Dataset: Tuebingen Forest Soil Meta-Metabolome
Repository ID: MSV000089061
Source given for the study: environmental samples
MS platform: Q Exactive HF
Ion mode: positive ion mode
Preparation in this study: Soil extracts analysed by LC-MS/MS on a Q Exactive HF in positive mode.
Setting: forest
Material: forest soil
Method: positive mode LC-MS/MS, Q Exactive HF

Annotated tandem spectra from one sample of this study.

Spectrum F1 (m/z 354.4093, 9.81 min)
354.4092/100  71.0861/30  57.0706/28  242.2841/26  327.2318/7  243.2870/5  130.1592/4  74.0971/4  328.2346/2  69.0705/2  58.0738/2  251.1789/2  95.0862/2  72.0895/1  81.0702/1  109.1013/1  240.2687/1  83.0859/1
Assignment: The ion is C24H52N+. Likely class: Organonitrogen compounds. Confidence 1.00.
Peak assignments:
  354.4092 precursor
  242.2841 C16H36N+ (C8H16 lost)
  240.2687 C16H34N+ (C8H18 lost)
  130.1592 C8H20N+
  83.0859 C6H11+
  74.0971 C4H12N+
  71.0861 C5H11+
  69.0705 C5H9+
  57.0706 C4H9+

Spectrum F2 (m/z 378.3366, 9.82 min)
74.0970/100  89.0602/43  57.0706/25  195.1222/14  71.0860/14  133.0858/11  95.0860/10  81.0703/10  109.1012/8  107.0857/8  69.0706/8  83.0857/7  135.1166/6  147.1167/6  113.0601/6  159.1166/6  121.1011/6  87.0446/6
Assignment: The ion is C24H44NO2+. Confidence 1.00.
Peak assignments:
  159.1166 C12H15+
  147.1167 C11H15+
  135.1166 C10H15+
  113.0601 C6H9O2+
  109.1012 C8H13+
  107.0857 C8H11+
  95.0860 C7H11+
  87.0446 C4H7O2+
  83.0857 C6H11+
  81.0703 C6H9+
  71.0860 C5H11+
  69.0706 C5H9+
  57.0706 C4H9+

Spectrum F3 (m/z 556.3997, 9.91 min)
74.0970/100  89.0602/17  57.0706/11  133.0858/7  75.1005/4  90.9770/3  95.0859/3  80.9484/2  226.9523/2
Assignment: The ion is C34H54NO5+. Confidence 0.99.
Peak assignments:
  57.0706 C4H9+

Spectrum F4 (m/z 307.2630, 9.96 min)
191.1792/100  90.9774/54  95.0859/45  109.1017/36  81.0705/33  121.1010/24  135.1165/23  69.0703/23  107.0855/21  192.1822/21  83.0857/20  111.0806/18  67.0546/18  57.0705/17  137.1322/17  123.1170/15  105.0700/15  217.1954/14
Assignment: The ion is C20H35O2+. Confidence 0.99.
Peak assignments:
  217.1954 C16H25+ (C4H10O2 lost)
  191.1792 C14H23+ (C6H12O2 lost)
  137.1322 C10H17+ (C10H18O2 lost)
  135.1165 C10H15+ (C10H20O2 lost)
  123.1170 C9H15+ (C11H20O2 lost)
  111.0806 C7H11O+ (C13H24O lost)
  109.1017 C8H13+ (C12H22O2 lost)
  107.0855 C8H11+
  105.0700 C8H9+
  95.0859 C7H11+
  83.0857 C6H11+
  81.0705 C6H9+
  69.0703 C5H9+
  67.0546 C5H7+
  57.0705 C4H9+

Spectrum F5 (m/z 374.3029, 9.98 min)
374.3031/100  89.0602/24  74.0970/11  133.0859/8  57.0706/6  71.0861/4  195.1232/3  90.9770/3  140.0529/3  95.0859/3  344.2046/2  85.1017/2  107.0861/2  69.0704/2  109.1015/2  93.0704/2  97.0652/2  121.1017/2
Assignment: The ion is C22H41NNaO2+. This ion alone may not settle the call. Confidence 0.98.
Peak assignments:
  374.3031 precursor
  109.1015 C8H13+
  107.0861 C8H11+
  97.0652 C6H9O+
  95.0859 C7H11+
  93.0704 C7H9+
  85.1017 C6H13+
  74.0970 C4H12N+
  71.0861 C5H11+
  69.0704 C5H9+
  57.0706 C4H9+

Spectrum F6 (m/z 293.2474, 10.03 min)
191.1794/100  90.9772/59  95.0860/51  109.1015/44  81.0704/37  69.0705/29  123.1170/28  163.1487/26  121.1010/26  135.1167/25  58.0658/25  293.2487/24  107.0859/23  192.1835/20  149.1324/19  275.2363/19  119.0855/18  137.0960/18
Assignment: The ion is C19H33O2+. Confidence 1.00.
Peak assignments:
  293.2487 precursor
  191.1794 C14H23+ (C5H10O2 lost)
  163.1487 C12H19+ (C7H14O2 lost)
  149.1324 C11H17+ (C8H16O2 lost)
  137.0960 C9H13O+ (C10H20O lost)
  135.1167 C10H15+ (C9H18O2 lost)
  123.1170 C9H15+ (C10H18O2 lost)
  119.0855 C9H11+ (C10H22O2 lost)
  109.1015 C8H13+ (C11H20O2 lost)
  107.0859 C8H11+ (C11H22O2 lost)
  95.0860 C7H11+ (C12H22O2 lost)
  81.0704 C6H9+
  69.0705 C5H9+

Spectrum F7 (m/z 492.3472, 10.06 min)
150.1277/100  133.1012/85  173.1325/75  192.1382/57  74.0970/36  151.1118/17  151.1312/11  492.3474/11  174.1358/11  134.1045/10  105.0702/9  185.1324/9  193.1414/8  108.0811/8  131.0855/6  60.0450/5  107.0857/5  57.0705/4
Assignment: The ion is C32H46NO3+. This ion alone may not settle the call. Confidence 0.91.
Peak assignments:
  492.3474 precursor
  192.1382 C12H18NO+
  185.1324 C14H17+
  173.1325 C13H17+
  151.1118 C10H15O+
  150.1277 C10H16N+
  131.0855 C10H11+
  108.0811 C7H10N+
  107.0857 C8H11+
  105.0702 C8H9+
  74.0970 C4H12N+
  60.0450 C2H6NO+
  57.0705 C4H9+

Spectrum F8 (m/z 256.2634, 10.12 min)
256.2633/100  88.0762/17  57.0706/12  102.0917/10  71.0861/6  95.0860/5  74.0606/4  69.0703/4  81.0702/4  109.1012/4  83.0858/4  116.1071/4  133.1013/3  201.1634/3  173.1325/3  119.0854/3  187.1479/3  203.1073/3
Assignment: The ion is C16H34NO+. Possibly formed in the source. Confidence 1.00.
Peak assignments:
  256.2633 precursor
  116.1071 C6H14NO+ (C10H20 lost)
  109.1012 C8H13+ (C8H21NO lost)
  102.0917 C5H12NO+ (C11H22 lost)
  95.0860 C7H11+ (C9H23NO lost)
  88.0762 C4H10NO+ (C12H24 lost)
  83.0858 C6H11+ (C10H23NO lost)
  81.0702 C6H9+ (C10H25NO lost)
  74.0606 C3H8NO+ (C13H26 lost)
  71.0861 C5H11+ (C11H23NO lost)
  69.0703 C5H9+ (C11H25NO lost)
  57.0706 C4H9+ (C12H25NO lost)

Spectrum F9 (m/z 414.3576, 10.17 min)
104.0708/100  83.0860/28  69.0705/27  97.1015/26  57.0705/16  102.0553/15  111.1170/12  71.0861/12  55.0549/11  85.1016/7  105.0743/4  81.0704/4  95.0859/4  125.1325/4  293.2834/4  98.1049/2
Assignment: The ion is C24H48NO4+. Likely class: Carboxylic acids and derivatives. Confidence 1.00.
Peak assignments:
  111.1170 C8H15+
  104.0708 C4H10NO2+
  102.0553 C4H8NO2+
  97.1015 C7H13+
  85.1016 C6H13+
  83.0860 C6H11+
  81.0704 C6H9+
  71.0861 C5H11+
  69.0705 C5H9+
  57.0705 C4H9+
  55.0549 C4H7+

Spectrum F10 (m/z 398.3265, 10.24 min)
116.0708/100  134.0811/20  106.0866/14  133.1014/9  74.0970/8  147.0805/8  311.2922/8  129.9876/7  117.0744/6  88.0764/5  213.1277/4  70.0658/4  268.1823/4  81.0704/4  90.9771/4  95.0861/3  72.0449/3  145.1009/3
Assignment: The ion is C23H44NO4+. Confidence 0.99.
Peak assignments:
  213.1277 C15H17O+ (C8H27NO3 lost)
  147.0805 C10H11O+
  134.0811 C5H12NO3+
  116.0708 C5H10NO2+
  106.0866 C4H12NO2+
  88.0764 C4H10NO+
  74.0970 C4H12N+

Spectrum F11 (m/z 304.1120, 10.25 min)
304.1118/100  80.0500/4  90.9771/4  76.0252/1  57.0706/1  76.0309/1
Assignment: No annotation.

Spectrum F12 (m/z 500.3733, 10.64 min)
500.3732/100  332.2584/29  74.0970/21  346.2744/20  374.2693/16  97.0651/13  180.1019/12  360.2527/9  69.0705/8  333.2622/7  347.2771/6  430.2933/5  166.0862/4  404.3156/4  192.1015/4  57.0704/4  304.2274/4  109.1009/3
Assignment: Best ion formula, uncertain: C31H50NO4+. Confidence 0.83.
Peak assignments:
  500.3732 precursor
  404.3156 C25H42NO3+ (C6H8O lost)
  374.2693 C23H36NO3+ (C8H14O lost)
  346.2744 C22H36NO2+ (C9H14O2 lost)
  332.2584 C21H34NO2+ (C10H16O2 lost)
  304.2274 C19H30NO2+ (C12H20O2 lost)
  192.1015 C11H14NO2+
  180.1019 C10H14NO2+
  166.0862 C9H12NO2+
  109.1009 C8H13+
  97.0651 C6H9O+
  74.0970 C4H12N+
  69.0705 C5H9+
  57.0704 C4H9+

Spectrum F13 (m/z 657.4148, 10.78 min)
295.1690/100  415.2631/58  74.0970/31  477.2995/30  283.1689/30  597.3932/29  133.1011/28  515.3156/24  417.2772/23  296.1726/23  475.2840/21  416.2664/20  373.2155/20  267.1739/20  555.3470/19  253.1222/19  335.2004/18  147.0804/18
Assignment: C42H57O6+; most likely C42H56O6 as [M+H]+. No structure assigned. Likely class: Prenol lipids. Confidence 0.97.
Candidates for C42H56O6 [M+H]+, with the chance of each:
  Hispidanin B, C=C1CCC2C(C)(C)CCCC2(C(=O)O)C1CC1C(C)=CCCC12C(=O)Oc1ccc3c(c12)C(OC(C)=O)CC1C(C)(C)CCCC31C, p=0.18
  CC(=O)OC1CC2C(C)(C)CCCC2(C)c2ccc3c(c21)C1(CCC=C(C)C1CC1C2(C)CCC4C(C)(C)CCCC41C(=O)O2)C(=O)O3, p=0.05
  other, p=0.77
Peak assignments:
  597.3932 C40H53O4+ (C2H4O2 lost)
  555.3470 C37H47O4+ (C5H10O2 lost)
  515.3156 C34H43O4+ (C8H14O2 lost)
  477.2995 C31H41O4+ (C11H16O2 lost)
  475.2840 C31H39O4+ (C11H18O2 lost)
  415.2631 C29H35O2+
  335.2004 C23H27O2+
  295.1690 C20H23O2+
  283.1689 C19H23O2+
  267.1739 C19H23O+
  253.1222 C17H17O2+
  147.0804 C10H11O+

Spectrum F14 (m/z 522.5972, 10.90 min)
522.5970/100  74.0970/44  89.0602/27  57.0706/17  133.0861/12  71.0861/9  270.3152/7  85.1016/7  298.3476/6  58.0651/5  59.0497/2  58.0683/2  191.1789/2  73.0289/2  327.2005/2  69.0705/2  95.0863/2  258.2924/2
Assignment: The ion is C36H76N+. Likely class: Organonitrogen compounds. Confidence 0.98.
Candidates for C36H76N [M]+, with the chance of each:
  hexadecyl-dimethyl-octadecylazanium, CCCCCCCCCCCCCCCCCC[N+](C)(C)CCCCCCCCCCCCCCCC, p=0.07
  diethyl(dihexadecyl)azanium, CCCCCCCCCCCCCCCC[N+](CC)(CC)CCCCCCCCCCCCCCCC, p=0.04
  other, p=0.89
Peak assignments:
  522.5970 precursor
  298.3476 C20H44N+
  270.3152 C18H40N+
  85.1016 C6H13+
  74.0970 C4H12N+
  71.0861 C5H11+
  69.0705 C5H9+
  58.0651 C3H8N+
  57.0706 C4H9+

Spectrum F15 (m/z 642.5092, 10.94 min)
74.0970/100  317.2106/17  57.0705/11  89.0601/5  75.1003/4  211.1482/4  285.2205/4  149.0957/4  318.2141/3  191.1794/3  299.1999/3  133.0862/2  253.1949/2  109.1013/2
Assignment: The ion is C40H68NO5+. Confidence 0.97.
Peak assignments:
  317.2106 C20H29O3+
  57.0705 C4H9+

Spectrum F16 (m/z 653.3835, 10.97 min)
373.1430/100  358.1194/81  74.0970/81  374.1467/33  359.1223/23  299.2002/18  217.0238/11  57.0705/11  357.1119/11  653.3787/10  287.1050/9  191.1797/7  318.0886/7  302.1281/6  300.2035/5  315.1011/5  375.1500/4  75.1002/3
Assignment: No annotation.

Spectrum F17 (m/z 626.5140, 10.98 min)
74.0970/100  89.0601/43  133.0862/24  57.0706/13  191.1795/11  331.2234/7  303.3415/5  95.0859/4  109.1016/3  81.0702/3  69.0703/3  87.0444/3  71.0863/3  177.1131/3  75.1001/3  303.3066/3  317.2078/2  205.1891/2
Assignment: The ion is C40H68NO4+. Confidence 0.96.
Peak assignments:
  191.1795 C14H23+
  57.0706 C4H9+

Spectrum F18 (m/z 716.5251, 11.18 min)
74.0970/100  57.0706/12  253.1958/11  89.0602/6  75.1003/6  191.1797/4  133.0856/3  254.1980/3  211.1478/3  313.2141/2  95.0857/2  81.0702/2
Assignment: No annotation.

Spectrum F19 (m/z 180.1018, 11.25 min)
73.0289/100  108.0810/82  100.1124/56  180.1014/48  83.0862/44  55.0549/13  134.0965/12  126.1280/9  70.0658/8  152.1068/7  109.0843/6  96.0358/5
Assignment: The ion is C10H14NO2+. Confidence 1.00.
Peak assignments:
  180.1014 precursor
  152.1068 C9H14NO+ (CO lost)
  134.0965 C9H12N+ (CH2O2 lost)
  108.0810 C7H10N+ (C3H4O2 lost)
  83.0862 C6H11+ (C4H3NO2 lost)
  73.0289 C3H5O2+ (C7H9N lost)
  70.0658 C4H8N+ (C6H6O2 lost)
  55.0549 C4H7+ (C6H7NO2 lost)

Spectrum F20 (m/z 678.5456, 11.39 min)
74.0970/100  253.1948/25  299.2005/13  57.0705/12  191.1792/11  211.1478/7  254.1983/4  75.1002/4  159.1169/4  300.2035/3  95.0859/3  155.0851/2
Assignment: Not annotated.
